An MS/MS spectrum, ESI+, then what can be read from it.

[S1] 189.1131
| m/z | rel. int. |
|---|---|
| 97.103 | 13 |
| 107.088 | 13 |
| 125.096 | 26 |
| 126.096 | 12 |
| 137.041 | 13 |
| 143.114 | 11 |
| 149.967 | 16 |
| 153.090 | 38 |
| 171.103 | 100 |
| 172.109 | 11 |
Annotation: Likely formula C9H16O4 ([M+H]+, ion C9H17O4+). Eluted at 195 s.
Candidates for C9H16O4 [M+H]+, with the chance of each: Azelaic acid, O=C(O)CCCCCCCC(=O)O: 0.43; something else: 0.57
Fragment ions: 171.103 C9H15O3+ (loss of H2O); 153.090 C9H13O2+ (loss of 2 H2O); 125.096 C8H13O+ (loss of CH2O2 + H2O)

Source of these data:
Source: Homo sapiens
Acquired on: maXis
Preparation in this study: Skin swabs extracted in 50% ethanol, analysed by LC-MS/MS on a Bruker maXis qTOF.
Material: facial skin swab
Time: day 5
Project: 3D molecular analysis of skin surface Time Course -man-Face. MS/MS Data
Repository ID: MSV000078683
